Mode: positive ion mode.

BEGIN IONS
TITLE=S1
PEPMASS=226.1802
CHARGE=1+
75.0266 176
79.0545 66 C6H7+
81.0701 262 C6H9+
83.0857 215 C6H11+
86.0601 28
91.0543 451 C7H7+
93.0700 117 C7H9+
95.0856 254 C7H11+
96.0809 32 C6H10N+
97.0649 68 C6H9O+
97.1012 161 C7H13+
100.0758 57 C5H10NO+
107.0856 209 C8H11+
109.1012 51 C8H13+
110.0966 59 C7H12N+
111.0805 113 C7H11O+
114.0915 45 C6H12NO+
121.1012 161 C9H13+
123.1170 33 C9H15+
124.1121 80 C8H14N+
125.0963 34 C8H13O+
128.1070 28 C7H14NO+ loss of C6H10O
131.0856 52 C10H11+ loss of C3H13NO2
135.1169 54 C10H15+ loss of C3H9NO2
138.1277 59 C9H16N+ loss of C4H8O2
148.0755 41
163.1483 354 C12H19+ loss of CH5NO2
173.1326 94 C13H17+ loss of 2 H2O + NH3
180.1748 795 C12H22N+ loss of CH2O2
181.1013 51
181.1588 130 C12H21O+ loss of CH3NO
190.1583 42 C13H20N+ loss of 2 H2O
194.1069 31
198.1855 96
208.1695 177 C13H22NO+ loss of H2O
226.1799 999 C13H24NO2+ (precursor)
END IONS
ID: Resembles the [M+H-H2O]+ spectrum of Brassylic acid (O=C(O)CCCCCCCCCCCC(=O)O, m/z 227.1642); the precursor differs by +HN -O. Ion formula C13H24NO2+. Treat the relationship as a lead only. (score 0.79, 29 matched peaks). RT 9.2 min.

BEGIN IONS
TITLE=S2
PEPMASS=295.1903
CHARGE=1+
79.0544 51 C6H7+
81.0701 44 C6H9+
83.0857 25
85.0649 30
91.0542 46 C7H7+
93.0699 47 C7H9+
95.0856 42 C7H11+
97.0648 25
105.0699 79 C8H9+
107.0855 206 C8H11+
109.0649 87 C7H9O+
109.1012 40 C8H13+
119.0855 37
121.1012 81 C9H13+
123.0805 37
125.0961 34
131.0856 162 C10H11+
133.1013 36
137.0597 86 C8H9O2+
137.0960 22
147.1171 21
149.0234 999 C8H5O3+
149.0962 150 C10H13O+
151.1117 28
161.0962 23
167.1067 48 C10H15O2+
175.1118 27
179.1067 26
193.1223 30
203.1061 20
221.1171 128 C13H17O3+ loss of C4H10O
239.1277 60 C13H19O4+ loss of C4H8
259.1694 21
277.1802 172 C17H25O3+ loss of H2O
277.2161 52
295.1906 147 C17H27O4+ (precursor)
END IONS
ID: Composition C17H27O4+; not identified further. RT 9.3 min.

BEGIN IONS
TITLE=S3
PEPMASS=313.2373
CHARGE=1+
79.0544 204 C6H7+
81.0700 445 C6H9+
83.0857 127 C6H11+
85.1013 513 C6H13+
91.0542 144 C7H7+
93.0699 372 C7H9+
95.0855 664 C7H11+
97.0649 130 C6H9O+
97.1012 149 C7H13+
99.0805 175 C6H11O+
105.0699 178 C8H9+
107.0855 268 C8H11+
109.1013 172 C8H13+
113.0961 538 C7H13O+
119.0856 172 C9H11+
121.1012 681 C9H13+
123.1168 117 C9H15+
131.0855 147 C10H11+
133.1012 170 C10H13+
135.1168 161 C10H15+
139.1118 459 C9H15O+
147.1169 332 C11H15+
149.0962 226 C10H13O+
151.1118 166 C10H15O+
165.1274 300 C11H17O+
167.1068 186
179.1429 126 C12H19O+
183.1380 134
185.1175 201
193.1223 112
203.1275 157
211.1325 180
237.1851 140 C15H25O2+ loss of C3H8O2
259.2056 115 C18H27O+ loss of 3 H2O
277.2163 860 C18H29O2+ loss of 2 H2O
295.2269 999 C18H31O3+ loss of H2O
END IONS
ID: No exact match. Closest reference: FA 18:2;O3 ([M+H-H2O]+ 311.2217), shifted by +2.0157 (+H2). Ion formula C18H33O4+. The link is tentative. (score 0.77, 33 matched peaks). RT 9.1 min.

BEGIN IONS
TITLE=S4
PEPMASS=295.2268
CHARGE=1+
79.0544 91 C6H7+
81.0700 163 C6H9+
83.0493 43 C5H7O+
83.0857 53 C6H11+
91.0542 73 C7H7+
93.0699 163 C7H9+
95.0492 95 C6H7O+
95.0856 150 C7H11+
97.0648 48 C6H9O+
97.1012 56 C7H13+
99.0805 119 C6H11O+
105.0699 81 C8H9+
107.0856 128 C8H11+
109.0648 42 C7H9O+
109.1012 111 C8H13+
119.0856 92 C9H11+
121.1012 119 C9H13+
123.0805 40 C8H11O+
131.0857 45 C10H11+
133.1012 82 C10H13+
135.1168 74 C10H15+
137.0962 78 C9H13O+
139.1118 45 C9H15O+
145.1012 52 C11H13+
147.1169 64 C11H15+
149.0234 408
149.0962 48 C10H13O+
151.1118 202 C10H15O+
161.1325 62 C12H17+
163.1118 56 C11H15O+
165.1275 68 C11H17O+
179.1431 50 C12H19O+
221.1536 52 C14H21O2+ loss of C4H10O
259.2057 37 C18H27O+ loss of 2 H2O
277.2163 598 C18H29O2+ loss of H2O
295.2262 999 C18H31O3+ (precursor)
END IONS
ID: Composition C18H31O3+; not identified further. May be an in-source fragment of S3. RT 9.1 min.

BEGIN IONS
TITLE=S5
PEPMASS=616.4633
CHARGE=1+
89.0598 24
97.0649 27
99.0805 49 C6H11O+
101.0963 44 C6H13O+
115.0754 160 C6H11O2+
117.0910 999 C6H13O2+
175.1329 412 C9H19O3+
233.1747 164 C12H25O4+
291.2169 33
END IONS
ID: PPG (10), CC(O)COC(C)COC(C)COC(C)COC(C)COC(C)COC(C)COC(C)COC(C)COC(C)CO or a close isomer (C30H62O11, [M+NH4]+). Class: Organooxygen compounds. RT 9.2 min.
Structure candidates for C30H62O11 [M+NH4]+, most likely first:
- PPG (10), CC(O)COC(C)COC(C)COC(C)COC(C)COC(C)COC(C)COC(C)COC(C)COC(C)CO 48%
- CC(O)COC(C)COC(C)COC(C)COC(C)COCC(C)OCC(C)OCC(C)OCC(C)OCC(C)O 10%
- none of these 42%

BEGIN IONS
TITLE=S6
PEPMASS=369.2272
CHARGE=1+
79.0545 45 C6H7+
81.0701 84 C6H9+
83.0857 28
87.0442 627 C4H7O2+
89.0597 44 C4H9O2+
91.0541 29
93.0700 80 C7H9+
95.0856 80 C7H11+
97.0650 32
97.1013 41 C7H13+
105.0698 36
107.0855 72 C8H11+
109.1011 63 C8H13+
112.9999 36
119.0856 38
121.0648 721 C8H9O+
121.1012 99 C9H13+
123.1167 35
125.0962 38
131.0856 29
133.0859 30
133.1012 55 C10H13+
135.1168 43 C10H15+
139.1118 60 C9H15O+
147.1168 40
149.0965 31
151.1118 28
161.0964 34
161.1324 29
163.0755 165 C10H11O2+
177.1275 807 C12H17O+
207.1017 999 C12H15O3+
219.1381 36
263.1645 118 C16H23O3+
277.2163 216 C18H29O2+ loss of C2H4O4
295.2271 37
END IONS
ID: Composition C20H33O6+; not identified further. RT 8.9 min.

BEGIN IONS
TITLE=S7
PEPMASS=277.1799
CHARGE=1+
79.0544 54 C6H7+
81.0701 169 C6H9+
93.0699 59 C7H9+
95.0855 82 C7H11+
105.0699 63 C8H9+
107.0855 84 C8H11+
109.0649 109 C7H9O+
109.1013 69 C8H13+
111.0440 133 C6H7O2+
119.0855 75 C9H11+
121.1011 64 C9H13+
123.0805 57 C8H11O+
125.0597 56 C7H9O2+
131.0856 52 C10H11+
133.1012 87 C10H13+
135.0805 49 C9H11O+
135.1168 70 C10H15+
137.0597 999 C8H9O2+
145.1012 51 C11H13+
147.1169 103 C11H15+
149.0962 60 C10H13O+
157.0498 59
157.1014 61 C12H13+
159.1169 54 C12H15+
161.0962 90 C11H13O+
161.1326 51 C12H17+
171.1168 53 C13H15+
171.1381 124 C10H19O2+
175.1117 90 C12H15O+
203.1798 81 C15H23+ loss of C2H2O3
213.1638 52 C16H21+ loss of CH2O2 + H2O
231.1743 101 C16H23O+ loss of CH2O2
249.1854 49 C16H25O2+ loss of CO
259.1335 76
259.1696 116 C17H23O2+ loss of H2O
277.1795 266 C17H25O3+ (precursor)
END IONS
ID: Composition C17H25O3+; not identified further. RT 9.0 min.

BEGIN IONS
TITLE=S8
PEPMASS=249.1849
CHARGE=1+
81.0700 58 C6H9+
83.0857 23 C6H11+
93.0699 36 C7H9+
95.0855 109 C7H11+
105.0698 30 C8H9+
107.0855 120 C8H11+
109.1012 56 C8H13+
119.0855 62 C9H11+
121.1012 95 C9H13+
123.1168 34 C9H15+
133.1012 183 C10H13+
135.1168 43 C10H15+
145.1012 26 C11H13+
147.1168 220 C11H15+
149.1325 59 C11H17+
161.0418 41
161.1325 147 C12H17+ loss of C4H8O2
163.1481 233 C12H19+ loss of C4H6O2
165.1274 68 C11H17O+ loss of C5H8O
171.1167 27 C13H15+ loss of C3H10O2
173.1326 40 C13H17+ loss of C3H8O2
175.0576 123
177.1637 120 C13H21+ loss of C3H4O2
179.1432 25 C12H19O+ loss of C4H6O
189.0735 94
189.1284 21 C13H17O+ loss of C3H8O
189.1638 276 C14H21+ loss of C2H4O2
191.1430 33 C13H19O+ loss of C3H6O
203.0889 29
203.1795 231 C15H23+ loss of CH2O2
207.1744 69 C14H23O+ loss of C2H2O
213.1638 106 C16H21+ loss of 2 H2O
221.1902 166 C15H25O+ loss of CO
231.1383 22
231.1743 100 C16H23O+ loss of H2O
249.1849 999 C16H25O2+ (precursor)
END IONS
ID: Composition C16H25O2+; not identified further. RT 9.1 min.

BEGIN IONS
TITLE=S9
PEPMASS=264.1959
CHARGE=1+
105.0700 51 C8H9+
115.0755 57 C6H11O2+
145.1013 76 C11H13+
147.0804 22
159.1173 21
163.1118 21
187.1118 47 C13H15O+ loss of C3H11NO
205.1225 999 C13H17O2+ loss of C3H9N
223.1331 327
247.1689 24
264.1970 98 C16H26NO2+ (precursor)
END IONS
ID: Composition C16H26NO2+; not identified further. RT 9.0 min.

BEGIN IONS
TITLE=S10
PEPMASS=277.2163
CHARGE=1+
79.0544 56 C6H7+
81.0700 78 C6H9+
91.0542 47 C7H7+
93.0699 143 C7H9+
95.0856 76 C7H11+
105.0699 107 C8H9+
107.0856 135 C8H11+
109.1012 61 C8H13+
111.1169 71 C8H15+
119.0856 50 C9H11+
121.1012 98 C9H13+
131.0856 107 C10H11+
133.1012 61 C10H13+
135.1168 68 C10H15+
139.0753 45 C8H11O2+
147.1169 52 C11H15+
149.0234 434
149.0962 90 C10H13O+
149.1327 41 C11H17+
151.0754 42 C9H11O2+
161.1326 52 C12H17+
165.0911 122 C10H13O2+
171.1380 999 C10H19O2+
185.1326 46
189.0911 99
189.1274 56 C13H17O+ loss of C5H12O
203.1066 75
213.1277 52
215.1068 91
217.1225 126
231.1381 419
235.1694 137 C15H23O2+ loss of C3H6
241.1224 134
259.1331 303
259.2060 64 C18H27O+ loss of H2O
277.2165 299 C18H29O2+ (precursor)
END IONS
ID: Composition C18H29O2+; not identified further. RT 9.2 min.

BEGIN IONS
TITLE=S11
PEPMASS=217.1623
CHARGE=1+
77.0058 202 C2H5OS+
81.0700 26 C6H9+
83.0857 103 C6H11+
85.1013 73 C6H13+
87.0264 20 C4H7S+
91.0213 73 C3H7OS+
93.0699 19 C7H9+
95.0856 40 C7H11+
97.1012 131 C7H13+
101.0422 16 C5H9S+
105.0370 30 C4H9OS+
105.0698 12
107.0855 20 C8H11+
109.1013 36 C8H13+
111.0442 15
111.1169 70 C8H15+
115.0578 24 C6H11S+
119.0527 40 C5H11OS+ loss of C7H14
119.0857 16
129.0732 15 C7H13S+ loss of C5H12O
131.0856 12
133.0683 31 C6H13OS+ loss of C6H12
135.0803 27
143.0858 18
147.0831 24 C7H15OS+ loss of C5H10
155.0706 17
156.9956 27
157.1014 38
159.1169 17
161.0598 13
161.0979 18
171.1167 27
175.1120 20
189.1275 14
199.1120 51
217.1621 999 C12H25OS+ (precursor)
END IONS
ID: C12H25OS+; most likely C12H24OS as [M+H]+. No structure assigned. RT 9.2 min.

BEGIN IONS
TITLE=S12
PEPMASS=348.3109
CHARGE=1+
85.1013 135 C6H13+
88.0758 133 C4H10NO+
100.0757 54 C5H10NO+
102.0914 32 C5H12NO+
106.0863 15
116.1070 20
118.0863 576 C5H12NO2+
135.0805 35 C9H11O+
144.1020 81 C7H14NO2+
146.1175 15
162.1126 210 C7H16NO3+
222.1490 87
261.2216 31
295.2268 23
330.3003 56 C19H40NO3+ loss of H2O
331.1892 12
348.3091 999 C19H42NO4+ (precursor)
END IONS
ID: Composition C19H42NO4+; not identified further. RT 9.3 min.

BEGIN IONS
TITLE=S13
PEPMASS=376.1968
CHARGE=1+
81.0701 59 C6H9+
83.0493 999 C5H7O+
85.0649 54 C5H9O+
85.1013 55 C6H13+
87.0442 191 C4H7O2+
93.0700 43 C7H9+
95.0491 33
95.0855 85 C7H11+
101.0598 147 C5H9O2+
107.0855 50 C8H11+
109.1012 58 C8H13+
113.0961 56 C7H13O+
119.0858 36
121.1011 62 C9H13+
133.1012 37
139.1117 38
147.1170 45 C11H15+
149.0958 36
153.0914 35
155.0704 633 C8H11O3+
157.1223 39
165.1276 51 C11H17O+
167.1069 61 C10H15O2+
169.0860 298 C9H13O3+
173.0813 115 C8H13O4+
185.1174 71 C10H17O3+
187.0966 38
211.1319 41
255.1226 69 C13H19O5+
259.1176 93 C12H19O6+
273.1337 57 C13H21O6+
277.2166 133
295.2271 325
313.2381 40
341.1756 50
359.1721 151
END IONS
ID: C17H30NO8+; most likely C17H26O8 as [M+NH4]+. No structure assigned. RT 9.2 min.

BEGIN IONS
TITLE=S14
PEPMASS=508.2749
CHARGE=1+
83.0493 999 C5H7O+
87.0441 90 C4H7O2+
101.0598 483 C5H9O2+
155.0706 29
169.0860 173 C9H13O3+
183.1017 87 C10H15O3+
187.0966 87 C9H15O4+
201.1120 37
205.1069 25
287.1488 58 C14H23O6+
305.1596 28
END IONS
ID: C23H42NO11+; most likely C23H38O11 as [M+NH4]+. No structure assigned. RT 9.1 min.

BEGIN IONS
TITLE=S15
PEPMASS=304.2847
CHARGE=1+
81.0700 64 C6H9+
83.0493 57 C5H7O+
83.0857 45 C6H11+
85.1011 26
87.0442 174 C4H7O2+
88.0757 81
93.0699 37
95.0855 72 C7H11+
97.0649 224 C6H9O+
97.1011 24
100.0758 280
102.0914 169
107.0857 48 C8H11+
109.1012 424 C8H13+
115.0755 99 C6H11O2+
118.0863 999
121.0650 23
121.1013 47 C9H13+
122.0812 50
123.1167 30
127.1118 804 C8H15O+
135.1172 27
136.0968 55
149.0598 41
149.1324 32
155.0704 137
173.0816 83
183.1016 96
253.0753 46
256.2636 287 C16H34NO+ loss of CH4O2
263.1436 62
271.0874 26
286.1530 24
286.1889 36
286.2760 125
287.1532 56
END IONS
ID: Composition C17H38NO3+; not identified further. RT 9.2 min.

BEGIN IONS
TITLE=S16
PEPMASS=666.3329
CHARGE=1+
87.0442 215 C4H7O2+
89.0597 24
105.0547 35
133.1008 26
135.0806 21
155.0704 999 C8H11O3+
173.0811 176 C8H13O4+
191.0909 66 C8H15O5+
241.1070 160 C12H17O5+
259.1177 275 C12H19O6+
277.1275 73 C12H21O7+
345.1547 184 C16H25O8+
363.1642 63 C16H27O9+
431.1917 52 C20H31O10+
449.1999 45
666.3309 77 C30H52NO15+ (precursor)
END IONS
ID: C30H52NO15+; most likely C30H48O15 as [M+NH4]+. No structure assigned. RT 8.9 min.
Structure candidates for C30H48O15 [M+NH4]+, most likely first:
- CCOC(=O)CC(C)OC(=O)CC(C)OC(=O)CC(C)OC(=O)CC(C)OC(=O)CC(C)OC(=O)CC(C)OC(=O)CC(C)O (in silico) 14%
- none of these 86%

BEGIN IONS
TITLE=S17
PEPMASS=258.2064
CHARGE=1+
79.0545 21
81.0701 107 C6H9+
83.0857 73 C6H11+
93.0699 45 C7H9+
95.0856 85 C7H11+
97.0648 31
97.1012 59 C7H13+
107.0855 93 C8H11+
109.1012 23
111.0805 30
121.1012 73 C9H13+
124.1121 23
131.0856 28
135.1168 24
163.1482 229 C12H19+ loss of C2H9NO3
173.1326 93 C13H17+ loss of CH11NO3
180.1747 263 C12H22N+ loss of C2H6O3
181.1587 107 C12H21O+ loss of C2H7NO2
191.1431 23
198.1852 43 C12H24NO+ loss of C2H4O2
208.1696 126 C13H22NO+ loss of CH6O2
226.1802 999 C13H24NO2+ loss of CH4O
END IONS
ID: Composition C14H28NO3+; not identified further. Class: Fatty Acyls. RT 9.2 min.

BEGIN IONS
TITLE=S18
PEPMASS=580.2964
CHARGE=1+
83.0493 999 C5H7O+
87.0442 233 C4H7O2+
101.0598 304 C5H9O2+
105.0546 39
155.0704 339 C8H11O3+
169.0860 298 C9H13O3+
173.0810 103 C8H13O4+
183.1017 28
187.0966 97 C9H15O4+
191.0915 40 C8H15O5+
205.1071 29
255.1226 42 C13H19O5+
259.1176 49 C12H19O6+
273.1333 89 C13H21O6+
287.1483 26
291.1444 32
359.1703 32
373.1851 25
377.1823 23
END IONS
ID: C26H46NO13+; most likely C26H42O13 as [M+NH4]+. No structure assigned. RT 9.2 min.

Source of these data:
Source given for the study: environmental samples
Instrument: Q Exactive
Study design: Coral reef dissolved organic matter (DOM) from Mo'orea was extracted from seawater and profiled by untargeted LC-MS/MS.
Setting: coral reef, Mo'orea
Material: seawater DOM (PPL extract)
Method: Q Exactive LC-MS/MS, PPL extract
Dataset: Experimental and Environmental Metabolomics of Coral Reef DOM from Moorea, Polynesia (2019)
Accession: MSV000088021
